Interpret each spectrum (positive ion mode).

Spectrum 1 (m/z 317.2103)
87.0440:100 C4H7O2+, 97.0647:68 C6H9O+,
187.1479:55 C14H19+, 91.0541:48 C7H7+,
115.0388:43 C5H7O3+, 117.0697:40 C9H9+,
105.0698:36 C8H9+, 131.0854:36 C10H11+,
119.0854:31 C9H11+, 81.0699:30 C6H9+,
125.0595:28 C7H9O2+, 145.1011:28 C11H13+,
79.0543:28 C6H7+, 93.0698:27 C7H9+,
95.0854:26 C7H11+, 67.0545:24 C5H7+,
299.1999:21 C20H27O2+ (H2O lost), 317.2104:21 precursor,
129.0696:19 C10H9+, 71.0494:19 C4H7O+,
149.0960:19 C10H13O+, 123.0803:18 C8H11O+,
133.1010:18 C10H13+, 121.1011:17 C9H13+,
107.0853:17 C8H11+, 177.0908:15 C11H13O2+,
143.0854:14 C11H11+, 113.0595:14 C6H9O2+
Annotation?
Composition C20H29O3+; not identified further. Retention time: 4.5 min.

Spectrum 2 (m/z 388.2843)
107.0490:100 C7H7O+, 133.0647:52 C9H9O+,
93.0698:44 C7H9+, 91.0541:44 C7H7+,
79.0544:43 C6H7+, 121.0647:41 C8H9O+,
117.0697:38 C9H9+, 131.0855:38 C10H11+,
105.0698:35 C8H9+, 119.0854:33 C9H11+,
81.0700:32 C6H9+, 89.0597:32,
67.0545:30 C5H7+, 101.0233:27 C4H5O3+,
129.0698:25 C10H9+, 95.0854:24 C7H11+,
133.1010:23 C10H13+, 145.1012:21 C11H13+,
143.0858:20 C11H11+, 169.1010:19 C13H13+,
81.0336:19 C5H5O+, 147.0802:18 C10H11O+,
95.0491:18 C6H7O+, 159.1170:18 C12H15+,
107.0857:17 C8H11+, 133.0858:17,
157.1012:17 C12H13+, 141.0697:16 C11H9+
Best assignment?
Composition C24H38NO3+; not identified further. Retention time: 4.5 min.

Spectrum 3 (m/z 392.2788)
131.0854:100 C10H11+, 91.0541:100 C7H7+,
117.0697:93 C9H9+, 119.0854:90 C9H11+,
105.0698:87 C8H9+, 93.0698:83 C7H9+,
129.0697:81 C10H9+, 143.0854:79 C11H11+,
79.0543:75 C6H7+, 81.0700:72 C6H9+,
145.1011:62 C11H13+, 157.1011:60 C12H13+,
169.1011:59 C13H13+, 141.0697:49 C11H9+,
107.0854:49 C8H11+, 133.1010:49 C10H13+,
171.1166:46 C13H15+, 67.0545:45 C5H7+,
149.0233:42 C8H5O3+, 147.0803:41 C10H11O+,
95.0854:38 C7H11+, 155.0854:38 C12H11+,
183.1168:37 C14H15+, 57.0339:35 C3H5O+,
159.1168:34 C12H15+, 181.1011:28 C14H13+,
121.1010:28 C9H13+, 85.0648:26 C5H9O+
What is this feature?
C23H38NO4+; most likely C23H34O4 as [M+NH4]+. No structure assigned. Retention time: 4.5 min.

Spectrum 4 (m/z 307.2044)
307.2049:100 precursor, 289.1944:25 C22H25+ (H2O lost),
235.1478:12 C18H19+ (C4H8O lost), 79.0546:11 C6H7+,
105.0701:9 C8H9+, 93.0699:8 C7H9+,
169.1012:8 C13H13+, 107.0857:8 C8H11+,
95.0856:8 C7H11+, 207.1172:8 C16H15+,
223.1482:7 C17H19+ (C5H8O lost), 81.0701:5 C6H9+,
67.0546:5 C5H7+, 87.0441:5,
219.1172:4 C17H15+ (C5H12O lost), 133.1012:4 C10H13+,
91.0544:4 C7H7+, 167.0860:4 C13H11+,
237.1275:4 C17H17O+ (C5H10 lost), 141.0708:4,
221.1320:4 C17H17+ (C5H10O lost), 121.1012:4 C9H13+,
209.1336:4, 233.1313:4,
99.0807:4 C6H11O+, 181.1012:3 C14H13+,
193.1011:3 C15H13+, 195.1172:3 C15H15+
Identity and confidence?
Composition C22H27O+; not identified further. Retention time: 4.5 min.

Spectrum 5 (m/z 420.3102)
93.0699:100 C7H9+, 146.9816:96,
119.0855:89 C9H11+, 79.0544:88 C6H7+,
105.0697:79 C8H9+, 91.0543:76 C7H7+,
117.0697:75 C9H9+, 321.1443:68,
131.0856:67 C10H11+, 107.0853:58 C8H11+,
81.0700:58 C6H9+, 129.0700:50 C10H9+,
95.0859:48 C7H11+, 149.0966:46 C10H13O+,
155.0859:45 C12H11+, 143.0860:45 C11H11+,
109.0653:45 C7H9O+, 145.1016:43 C11H13+,
147.0809:43 C10H11O+, 133.1016:42 C10H13+,
59.0611:40, 107.0496:38 C7H7O+,
171.1171:38 C13H15+, 115.0396:38 C5H7O3+,
255.1710:38, 69.0705:37 C5H9+,
121.0649:36 C8H9O+, 157.1015:36 C12H13+
What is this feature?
C25H42NO4+; most likely C25H38O4 as [M+NH4]+. No structure assigned. Retention time: 4.5 min.

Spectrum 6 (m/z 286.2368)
76.0395:100 C2H6NO2+, 57.0703:20 C4H9+,
71.0857:18 C5H11+, 95.0855:15 C7H11+,
85.1012:10 C6H13+, 81.0699:9 C6H9+,
211.2052:8, 109.1012:8 C8H13+,
67.0545:5 C5H7+, 69.0701:5 C5H9+,
123.1167:5 C9H15+, 117.0697:4,
143.0854:4, 171.1169:4,
83.0858:4 C6H11+, 97.1010:4 C7H13+,
225.1645:4, 131.0854:4,
129.0697:3, 157.1012:3,
79.0543:3 C6H7+, 119.0857:3,
145.1016:3, 93.0698:2 C7H9+,
111.1165:2 C8H15+, 91.0541:2
Identity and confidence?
C16H31NO3, seen as [M+H]+. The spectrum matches Gly-C14:0, C(CC)CCCCCCCCCCC(=O)NCC(=O)O (MSI level 2). Chain, branch and double-bond positions are not determined. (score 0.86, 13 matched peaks). Retention time: 4.5 min.

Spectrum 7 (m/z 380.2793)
91.0542:100 C7H7+, 117.0698:85 C9H9+,
131.0856:80 C10H11+, 143.0855:79 C11H11+,
129.0698:79 C10H9+, 119.0855:78 C9H11+,
81.0700:70 C6H9+, 105.0699:66 C8H9+,
79.0544:64 C6H7+, 145.1011:57 C11H13+,
93.0698:57 C7H9+, 157.1013:55 C12H13+,
95.0855:46 C7H11+, 67.0545:46 C5H7+,
133.1011:43 C10H13+, 69.0702:41 C5H9+,
169.1012:41 C13H13+, 171.1168:41 C13H15+,
141.0699:39 C11H9+, 107.0855:38 C8H11+,
155.0857:36 C12H11+, 169.0258:35,
97.0648:35 C6H9O+, 112.9997:34,
172.0757:33, 147.1168:33 C11H15+,
218.0816:33, 185.1324:31 C14H17+
What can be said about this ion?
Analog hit: Prostaglandin E2 Ethanolamide | CCCCCC(O)C=CC1C(O)CC(=O)C1CC=CCCCC(=O)NCCO | [M+H-H2O]+ | delta +2.0157 | +H2. Ion formula C22H38NO4+. The scaffold is a hypothesis. Retention time: 4.6 min.

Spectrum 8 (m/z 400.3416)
85.0284:100 C4H5O2+, 400.3419:45 precursor,
60.0811:12 C3H10N+, 341.2686:5 C20H37O4+ (C3H9N lost),
144.1020:3, 57.0703:2,
73.0286:2, 239.2369:2
Which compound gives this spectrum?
Composition C23H46NO4+; not identified further. Retention time: 4.6 min.

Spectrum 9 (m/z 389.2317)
131.0853:100 C10H11+, 91.0541:98 C7H7+,
93.0698:92 C7H9+, 117.0697:84 C9H9+,
95.0854:84 C7H11+, 79.0543:82 C6H7+,
119.0854:80 C9H11+, 81.0699:76 C6H9+,
165.0546:70, 105.0698:69 C8H9+,
67.0545:62 C5H7+, 145.1011:60 C11H13+,
111.0440:55 C6H7O2+, 191.0700:49,
107.0855:47 C8H11+, 109.0282:46,
129.0697:44 C10H9+, 187.1481:44,
229.1583:43, 55.0183:43 C3H3O+,
159.1167:38 C12H15+, 121.1011:36 C9H13+,
133.1010:35 C10H13+, 81.0336:34,
123.0803:33 C8H11O+, 143.0856:31 C11H11+,
107.0491:31 C7H7O+, 155.0853:30 C12H11+
What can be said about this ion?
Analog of Corticosterone (CC12CCC(=O)C=C1CCC1C2C(O)CC2(C)C(C(=O)CO)CCC12); mass difference +42.0106, +C2H2O. That gives C23H32O5 ([M+H]+). Treat the relationship as a lead only. Retention time: 4.6 min.

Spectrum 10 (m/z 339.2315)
339.2319:100 precursor, 307.2047:32 C22H27O+ (CH4O lost),
169.1011:27 C13H13+, 265.1947:26 C20H25+ (C3H6O2 lost),
131.0855:24 C10H11+, 91.0542:22 C7H7+,
117.0698:22 C9H9+, 81.0700:21 C6H9+,
93.0698:20 C7H9+, 143.0855:19 C11H11+,
197.1324:18 C15H17+, 211.1477:18 C16H19+,
129.0697:18 C10H9+, 155.0851:18 C12H11+,
119.0854:17 C9H11+, 183.1167:17 C14H15+,
289.1951:17 C22H25+ (CH6O2 lost), 95.0855:17 C7H11+,
105.0698:17 C8H9+, 141.0698:17 C11H9+,
171.1168:16 C13H15+, 157.1011:16 C12H13+,
145.1012:15 C11H13+, 159.1168:15 C12H15+,
67.0545:15 C5H7+, 79.0543:15 C6H7+,
209.1324:13 C16H17+, 133.1009:13 C10H13+
Best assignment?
Composition C23H31O2+; not identified further. Retention time: 4.6 min.

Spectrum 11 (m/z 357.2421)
357.2421:100 precursor, 131.0856:86 C10H11+,
93.0700:85 C7H9+, 67.0546:77 C5H7+,
81.0701:76 C6H9+, 91.0542:76 C7H7+,
117.0699:73 C9H9+, 105.0699:71 C8H9+,
95.0855:68 C7H11+, 79.0544:66 C6H7+,
119.0856:65 C9H11+, 143.0855:62 C11H11+,
169.1010:62 C13H13+, 133.1011:61 C10H13+,
145.1013:60 C11H13+, 189.1274:57 C13H17O+,
129.0698:54 C10H9+, 325.2159:53 C22H29O2+ (CH4O lost),
147.1167:52 C11H15+, 97.0649:49 C6H9O+,
107.0856:47 C8H11+, 157.1013:44 C12H13+,
171.1170:43 C13H15+, 135.0803:42 C9H11O+,
69.0702:40 C5H9+, 307.2051:40 C22H27O+ (CH6O2 lost),
155.0855:39 C12H11+, 159.1167:39 C12H15+
Identity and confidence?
Composition C23H33O3+; not identified further. Retention time: 4.6 min.

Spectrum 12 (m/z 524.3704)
184.0733:100 C5H15NO4P+, 104.1070:45 C5H14NO+,
86.0965:12 C5H12N+, 524.3700:9 precursor,
124.9996:5 C2H6O4P+, 60.0812:3,
506.3560:3, 185.0768:2
What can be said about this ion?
Fragments are those of a lysophosphatidylcholine. Mass fits LPC 18:0, C26H54NO7P, as [M+H]+. Retention time: 4.7 min.

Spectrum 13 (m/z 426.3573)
85.0285:100 C4H5O2+, 426.3580:44 precursor,
60.0812:15 C3H10N+, 155.0315:10,
144.1018:3, 57.0704:2,
87.0554:2, 83.0860:2,
95.0855:2, 81.0701:2
Which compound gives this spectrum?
Composition C25H48NO4+; not identified further. Retention time: 4.7 min.

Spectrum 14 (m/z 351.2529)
319.2265:100 C20H31O3+ (CH4O lost), 351.2531:31 precursor,
121.1010:25 C9H13+, 149.0960:22 C10H13O+,
73.0650:20 C4H9O+, 181.1225:18 C11H17O2+,
107.0855:15 C8H11+, 93.0699:14 C7H9+,
81.0700:12 C6H9+, 67.0546:12 C5H7+,
95.0855:12 C7H11+, 153.1273:11 C10H17O+,
163.1118:11 C11H15O+, 109.1010:9 C8H13+,
135.0805:9 C9H11O+, 320.2302:9,
165.0913:9 C10H13O2+, 177.1276:8 C12H17O+,
119.0857:7 C9H11+, 151.1120:7 C10H15O+,
79.0544:7 C6H7+, 69.0703:7 C5H9+,
133.1014:7 C10H13+, 333.2431:7 C21H33O3+ (H2O lost),
135.1171:6 C10H15+, 105.0700:6 C8H9+,
91.0543:6 C7H7+, 137.0962:6 C9H13O+
Annotation?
Composition C21H35O4+; not identified further. Retention time: 4.7 min.

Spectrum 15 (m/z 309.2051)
137.0597:100 C8H9O2+, 277.1795:58 C17H25O3+ (CH4O lost),
266.2852:35, 80.9482:24,
95.0857:23 C7H11+, 87.0445:11 C4H7O2+,
67.0548:11 C5H7+, 111.0442:11 C6H7O2+,
147.1177:10 C11H15+, 109.1017:10 C8H13+,
295.1912:9 C17H27O4+ (CH2 lost), 81.0703:9 C6H9+,
175.1124:9 C12H15O+, 249.1860:9,
203.1811:9, 135.1169:8 C10H15+,
119.0856:8 C9H11+, 82.9454:7,
231.1739:7 C16H23O+ (C2H6O3 lost), 107.0856:7 C8H11+,
271.9298:7, 256.8890:6,
97.1013:6 C7H13+, 57.0706:5 C4H9+
What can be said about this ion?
Composition C18H29O4+; not identified further. Retention time: 4.7 min.
Candidates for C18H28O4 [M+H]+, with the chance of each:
5-O-Methylembelin, CCCCCCCCCCCC1=C(O)C(=O)C=C(OC)C1=O, p=0.10
something else, p=0.90

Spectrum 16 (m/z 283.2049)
283.2046:100 precursor, 265.1945:64 C20H25+ (H2O lost),
89.0598:61, 195.1169:42 C15H15+ (C5H12O lost),
133.0859:27, 209.1326:22 C16H17+ (C4H10O lost),
199.1479:16 C15H19+ (C5H8O lost), 181.1010:15 C14H13+,
223.1481:14 C17H19+ (C3H8O lost), 183.1166:14 C14H15+,
129.0697:13 C10H9+, 169.1014:13 C13H13+,
73.0287:13, 185.1330:12 C14H17+ (C6H10O lost),
239.1499:12, 242.2839:12,
239.1783:11 C18H23+ (C2H4O lost), 157.1007:11 C12H13+,
197.1321:11 C15H17+ (C5H10O lost), 81.0702:10 C6H9+,
141.0694:10 C11H9+, 57.0704:10 C4H9+,
95.0854:9 C7H11+, 83.0857:9 C6H11+,
155.0849:9 C12H11+, 143.0858:9 C11H11+,
167.0859:8 C13H11+, 171.1169:8 C13H15+
What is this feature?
Composition C20H27O+; not identified further. Retention time: 4.7 min.

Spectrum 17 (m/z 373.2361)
373.2351:100 precursor, 89.0597:19,
119.0855:13 C9H11+, 81.0703:13 C6H9+,
93.0697:13 C7H9+, 131.0855:13 C10H11+,
109.0648:12 C7H9O+, 133.0859:12,
91.0543:12 C7H7+, 73.0287:12 C3H5O2+,
79.0543:10 C6H7+, 133.1009:10 C10H13+,
105.0699:10 C8H9+, 171.1174:9 C13H15+,
157.1013:9 C12H13+, 129.0699:8 C10H9+,
117.0697:7 C9H9+, 169.1014:7 C13H13+,
67.0544:7 C5H7+, 57.0340:7 C3H5O+,
107.0856:6 C8H11+, 145.1011:6 C11H13+,
143.0856:5 C11H11+, 155.0856:5 C12H11+,
181.1011:5 C14H13+, 166.0870:4,
95.0855:4 C7H11+, 141.0701:4 C11H9+
Annotation?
Composition C23H33O4+; not identified further. Retention time: 4.7 min.
Candidates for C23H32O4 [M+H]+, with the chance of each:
Prorenoate, CC12CCC(=O)C=C1C1CC1C1C2CCC2(C)C1CCC2(O)CCC(=O)O, p=0.28
something else, p=0.72

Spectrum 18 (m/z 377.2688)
377.2686:100 precursor, 285.2207:90 C20H29O+ (C3H8O3 lost),
267.2104:78 C20H27+, 81.0700:60 C6H9+,
133.1011:54 C10H13+, 131.0855:52 C10H11+,
95.0855:50 C7H11+, 93.0699:48 C7H9+,
121.1011:46 C9H13+, 145.1013:46 C11H13+,
119.0855:45 C9H11+, 67.0546:45 C5H7+,
135.1168:43 C10H15+, 91.0542:43 C7H7+,
201.1636:42 C15H21+, 105.0699:41 C8H9+,
159.1170:38 C12H15+, 173.1326:36 C13H17+,
79.0544:35 C6H7+, 109.1011:35 C8H13+,
187.1482:34 C14H19+, 147.1168:33 C11H15+,
107.0855:33 C8H11+, 183.1169:32 C14H15+,
175.1481:32 C13H19+, 117.0698:30 C9H9+,
161.1323:29 C12H17+, 171.1168:28 C13H15+
What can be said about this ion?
Composition C23H37O4+; not identified further. Retention time: 4.7 min.

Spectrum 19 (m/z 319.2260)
189.1639:100 C14H21+, 87.0441:97 C4H7O2+,
119.0856:69 C9H11+, 91.0543:51 C7H7+,
115.0390:49 C5H7O3+, 105.0699:43 C8H9+,
97.0649:39 C6H9O+, 149.0961:39 C10H13O+,
93.0698:38 C7H9+, 319.2250:37 precursor,
133.1013:33 C10H13+, 177.0914:31 C11H13O2+,
81.0700:31 C6H9+, 301.2159:31 C20H29O2+ (H2O lost),
67.0545:28 C5H7+, 117.0700:26 C9H9+,
95.0856:26 C7H11+, 151.0757:26 C9H11O2+,
111.0804:25 C7H11O+, 79.0543:25 C6H7+,
123.0806:23 C8H11O+, 131.0852:22 C10H11+,
107.0854:21 C8H11+, 113.0595:21 C6H9O2+,
121.1013:18 C9H13+, 71.0495:17 C4H7O+,
135.1170:16 C10H15+, 139.0755:16 C8H11O2+
Annotation?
Composition C20H31O3+; not identified further. Possibly an in-source product of scan 14. Retention time: 4.8 min.

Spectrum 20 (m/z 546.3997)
89.0597:100, 104.1070:74,
133.0859:69, 71.0858:39 C5H11+,
487.2802:35, 121.0648:30 C8H9O+,
291.2324:29 C19H31O2+, 247.2056:22 C17H27O+,
85.1014:20 C6H13+, 403.2313:18 C20H35O8+,
57.0704:17 C4H9+, 165.0911:17 C10H13O2+,
209.1174:13 C12H17O3+, 146.9823:12,
529.3738:11 C29H53O8+ (NH3 lost), 177.1124:11,
87.0441:11 C4H7O2+, 86.0966:10,
147.0807:5 C10H11O+, 93.0700:5 C7H9+,
488.2857:4, 530.3754:3,
335.2597:3, 80.9484:3,
515.6253:2, 119.0856:2,
192.8366:2, 131.0696:2
Which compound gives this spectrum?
Composition C29H56NO8+; not identified further. Retention time: 4.8 min.

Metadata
Source given for the study: environmental samples
Mass spectrometer: Q Exactive
Preparation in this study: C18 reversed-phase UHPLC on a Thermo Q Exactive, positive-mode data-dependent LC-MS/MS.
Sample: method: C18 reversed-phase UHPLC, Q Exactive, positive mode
Title: EMP 500 Metabolomics
